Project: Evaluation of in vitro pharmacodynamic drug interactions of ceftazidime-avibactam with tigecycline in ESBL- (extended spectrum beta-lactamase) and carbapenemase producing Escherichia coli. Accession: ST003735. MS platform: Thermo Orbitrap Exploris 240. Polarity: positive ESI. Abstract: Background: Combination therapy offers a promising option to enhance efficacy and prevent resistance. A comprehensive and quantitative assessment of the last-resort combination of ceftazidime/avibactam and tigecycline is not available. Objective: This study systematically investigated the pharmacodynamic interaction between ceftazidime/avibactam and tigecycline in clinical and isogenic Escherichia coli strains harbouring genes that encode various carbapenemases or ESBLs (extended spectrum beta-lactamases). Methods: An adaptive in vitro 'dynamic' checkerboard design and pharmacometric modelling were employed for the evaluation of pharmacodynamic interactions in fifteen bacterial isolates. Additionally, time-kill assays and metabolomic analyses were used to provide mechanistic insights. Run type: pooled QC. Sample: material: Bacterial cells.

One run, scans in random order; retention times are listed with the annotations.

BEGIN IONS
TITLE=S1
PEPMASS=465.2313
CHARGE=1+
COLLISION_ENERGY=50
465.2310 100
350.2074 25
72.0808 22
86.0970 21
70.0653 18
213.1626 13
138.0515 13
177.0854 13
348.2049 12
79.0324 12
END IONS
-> Ion C20H34N4NaO7+, likely [M+Na]+ of C20H34N4O7; structure open. Another ion of the same compound would help confirm this. RT = 6.25 min.
Peak formulas, by exact mass: 70.0653 C4H8N+; 72.0808 C4H10N+; 86.0970 C5H12N+; 348.2049 C19H28N2O4+•; 350.2074 C18H28N3O4+; 465.2310 precursor

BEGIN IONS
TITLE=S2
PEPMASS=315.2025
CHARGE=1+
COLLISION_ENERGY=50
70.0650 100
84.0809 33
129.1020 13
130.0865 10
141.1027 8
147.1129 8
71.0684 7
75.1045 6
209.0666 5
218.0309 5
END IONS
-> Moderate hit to alanylprolyllysine, CC(N)C(=O)N1CCCC1C(=O)NC(CCCCN)C(=O)O; C14H26N4O4 as [M+H]+. The formula is firmer than the structure. RT = 12.70 min.
Peak formulas, by exact mass: 70.0650 C4H8N+; 84.0809 C5H10N+; 129.1020 C6H13N2O+; 130.0865 C6H12NO2+; 141.1027 C7H13N2O+; 147.1129 C6H15N2O2+

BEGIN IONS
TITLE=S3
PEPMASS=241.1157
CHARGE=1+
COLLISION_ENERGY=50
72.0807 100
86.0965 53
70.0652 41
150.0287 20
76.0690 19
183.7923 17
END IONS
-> Composition C9H18N2NaO4+; not identified further. Another ion of the same compound would help confirm this. RT = 8.22 min.
Peak formulas, by exact mass: 70.0652 C4H8N+; 72.0807 C4H10N+; 86.0965 C5H12N+

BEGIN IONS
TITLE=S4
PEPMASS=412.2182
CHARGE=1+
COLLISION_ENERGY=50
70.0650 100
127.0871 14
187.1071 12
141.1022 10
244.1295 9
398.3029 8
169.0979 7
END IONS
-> Ion C18H30N5O6+, likely [M+H]+ of C18H29N5O6; structure open. RT = 8.66 min.
Possible structures for C18H29N5O6 [M+H]+ (probability): CC(NC(=O)C1CCCN1C(=O)CNC(=O)C(C)NC(=O)C1CCCN1)C(=O)O (in silico) (13%); CC(N)C(=O)N1CCCC1C(=O)NCC(=O)N1CCCC1C(=O)NC(C)C(=O)O (in silico) (3%); something else (84%)
Peak formulas, by exact mass: 70.0650 C4H8N+; 127.0871 C6H11N2O+; 141.1022 C7H13N2O+; 169.0979 C8H13N2O2+; 187.1071 C8H15N2O3+; 244.1295 C10H18N3O4+

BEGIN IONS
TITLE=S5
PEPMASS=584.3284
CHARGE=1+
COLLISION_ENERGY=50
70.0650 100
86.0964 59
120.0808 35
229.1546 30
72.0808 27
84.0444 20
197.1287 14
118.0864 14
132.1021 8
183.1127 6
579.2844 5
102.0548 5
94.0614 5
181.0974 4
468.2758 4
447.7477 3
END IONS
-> Formula C27H45N5O9 ([M+H]+), rings plus double bonds: 8. No structure assigned. RT = 1.70 min.
Peak formulas, by exact mass: 70.0650 C4H8N+; 72.0808 C4H10N+; 84.0444 C4H6NO+; 86.0964 C5H12N+; 102.0548 C4H8NO2+; 118.0864 C5H12NO2+; 120.0808 C8H10N+; 132.1021 C6H14NO2+; 181.0974 C9H13N2O2+; 183.1127 C9H15N2O2+; 197.1287 C10H17N2O2+; 229.1546 C11H21N2O3+

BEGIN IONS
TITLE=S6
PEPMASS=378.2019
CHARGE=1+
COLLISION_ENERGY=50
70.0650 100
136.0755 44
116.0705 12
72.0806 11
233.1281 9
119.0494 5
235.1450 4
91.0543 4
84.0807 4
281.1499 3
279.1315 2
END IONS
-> Ion C19H28N3O5+, likely [M+H]+ of C19H27N3O5; structure open. RT = 5.50 min.
Possible structures for C19H27N3O5 [M+H]+ (probability): Val-Tyr-Pro, CC(C)C(N)C(=O)NC(Cc1ccc(O)cc1)C(=O)N1CCCC1C(=O)O (51%); Tyr-Val-Pro, CC(C)C(NC(=O)C(N)Cc1ccc(O)cc1)C(=O)N1CCCC1C(=O)O (5%); something else (44%)
Peak formulas, by exact mass: 70.0650 C4H8N+; 72.0806 C4H10N+; 91.0543 C7H7+; 116.0705 C5H10NO2+; 119.0494 C8H7O+; 136.0755 C8H10NO+; 233.1281 C13H17N2O2+

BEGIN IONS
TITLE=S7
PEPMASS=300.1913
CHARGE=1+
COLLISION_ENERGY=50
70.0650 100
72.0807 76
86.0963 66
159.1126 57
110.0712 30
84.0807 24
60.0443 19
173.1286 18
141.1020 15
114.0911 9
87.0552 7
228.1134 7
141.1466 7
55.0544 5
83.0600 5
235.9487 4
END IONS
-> Ion formula probably C14H26N3O4+. RT = 5.38 min.
Peak formulas, by exact mass: 55.0544 C4H7+; 60.0443 C2H6NO+; 70.0650 C4H8N+; 72.0807 C4H10N+; 83.0600 C4H7N2+; 84.0807 C5H10N+; 86.0963 C5H12N+; 87.0552 C3H7N2O+; 110.0712 C5H8N3+; 114.0911 C6H12NO+; 141.1020 C7H13N2O+; 159.1126 C7H15N2O2+; 173.1286 C8H17N2O2+

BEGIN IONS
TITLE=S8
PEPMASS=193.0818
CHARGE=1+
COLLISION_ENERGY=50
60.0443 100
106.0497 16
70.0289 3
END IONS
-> Ion C6H13N2O5+, likely [M+H]+ of C6H12N2O5; structure open. RT = 12.32 min.
Possible structures for C6H12N2O5 [M+H]+ (probability): H-ser-ser-oh, NC(CO)C(=O)NC(CO)C(=O)O (45%); something else (55%)
Peak formulas, by exact mass: 60.0443 C2H6NO+; 106.0497 C3H8NO3+

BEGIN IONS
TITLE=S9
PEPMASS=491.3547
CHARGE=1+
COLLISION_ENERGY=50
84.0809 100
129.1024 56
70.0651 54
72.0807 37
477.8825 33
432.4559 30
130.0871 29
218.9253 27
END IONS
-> Ion C22H47N6O6+, likely [2M+H]+ of C11H23N3O3; structure open. Another ion of the same compound would help confirm this. RT = 12.57 min.
Peak formulas, by exact mass: 70.0651 C4H8N+; 72.0807 C4H10N+; 84.0809 C5H10N+; 129.1024 C6H13N2O+; 130.0871 C6H12NO2+

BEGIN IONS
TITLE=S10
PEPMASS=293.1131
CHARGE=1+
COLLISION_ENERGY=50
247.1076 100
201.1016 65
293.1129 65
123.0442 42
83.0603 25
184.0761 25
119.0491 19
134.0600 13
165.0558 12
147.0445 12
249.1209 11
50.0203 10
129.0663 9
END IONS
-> Ion C14H17N2O5+, likely [M+H]+ of C14H16N2O5; structure open. RT = 9.67 min.
Peak formulas, by exact mass: 83.0603 C4H7N2+; 119.0491 C8H7O+; 123.0442 C7H7O2+; 129.0663 C5H9N2O2+; 134.0600 C8H8NO+; 147.0445 C9H7O2+; 184.0761 C12H10NO+; 201.1016 C12H13N2O+; 247.1076 C13H15N2O3+; 293.1129 precursor

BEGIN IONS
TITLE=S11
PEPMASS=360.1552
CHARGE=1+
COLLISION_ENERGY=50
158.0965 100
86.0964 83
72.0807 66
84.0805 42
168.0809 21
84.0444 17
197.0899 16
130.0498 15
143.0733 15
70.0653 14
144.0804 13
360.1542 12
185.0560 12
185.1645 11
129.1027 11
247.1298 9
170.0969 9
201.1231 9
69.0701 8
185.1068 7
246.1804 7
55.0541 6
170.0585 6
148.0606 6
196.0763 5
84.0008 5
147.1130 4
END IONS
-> Ion C18H22N3O5+, likely [M+H]+ of C18H21N3O5; structure open. RT = 7.32 min.
Possible structures for C18H21N3O5 [M+H]+ (probability): CC1NC(C(=O)NC(CCC(=O)O)C(=O)O)Cc2c1[nH]c1ccccc21 (in silico) (15%); something else (85%)
Peak formulas, by exact mass: 55.0541 C4H7+; 69.0701 C5H9+; 70.0653 C4H8N+; 72.0807 C4H10N+; 84.0444 C4H6NO+; 84.0805 C5H10N+; 86.0964 C5H12N+; 129.1027 C6H13N2O+; 130.0498 C5H8NO3+; 143.0733 C10H9N+•; 144.0804 C10H10N+; 147.1130 C6H15N2O2+; 148.0606 C5H10NO4+; 158.0965 C11H12N+; 168.0809 C12H10N+; 170.0969 C12H12N+; 185.0560 C7H9N2O4+; 185.1068 C12H13N2+; 196.0763 C13H10NO+; 201.1231 C9H17N2O3+; 360.1542 precursor

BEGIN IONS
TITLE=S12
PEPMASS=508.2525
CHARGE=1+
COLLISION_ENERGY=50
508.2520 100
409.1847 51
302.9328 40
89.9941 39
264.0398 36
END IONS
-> Ion C22H39KN5O6+, likely [M+K]+ of C22H39N5O6; structure open. Another ion of the same compound would help confirm this. RT = 4.58 min.
Peak formulas, by exact mass: 409.1847 C17H30KN4O5+; 508.2520 precursor

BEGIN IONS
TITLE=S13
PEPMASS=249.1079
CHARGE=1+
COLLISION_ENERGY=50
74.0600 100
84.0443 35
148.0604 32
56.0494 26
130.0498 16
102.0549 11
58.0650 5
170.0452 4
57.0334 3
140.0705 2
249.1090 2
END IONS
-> Composition C9H17N2O6+; not identified further. Class: Carboxylic acids and derivatives. RT = 11.64 min.
Peak formulas, by exact mass: 56.0494 C3H6N+; 58.0650 C3H8N+; 74.0600 C3H8NO+; 84.0443 C4H6NO+; 102.0549 C4H8NO2+; 130.0498 C5H8NO3+; 148.0604 C5H10NO4+; 249.1090 precursor

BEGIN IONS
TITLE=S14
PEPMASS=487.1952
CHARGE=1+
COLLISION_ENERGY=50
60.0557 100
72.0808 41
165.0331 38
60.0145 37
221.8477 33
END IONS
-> Ion C22H32KN4O6+, likely [M+K]+ of C22H32N4O6; structure open. Another ion of the same compound would help confirm this. RT = 6.28 min.
Peak formulas, by exact mass: 72.0808 C4H10N+

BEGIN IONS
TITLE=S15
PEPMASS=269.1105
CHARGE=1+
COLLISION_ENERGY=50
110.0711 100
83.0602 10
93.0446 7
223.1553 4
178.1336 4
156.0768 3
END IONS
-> Ion C10H18N2NaO5+, likely [M+Na]+ of C10H18N2O5; structure open. Another ion of the same compound would help confirm this. RT = 8.71 min.
Peak formulas, by exact mass: 83.0602 C4H7N2+; 93.0446 C5H5N2+
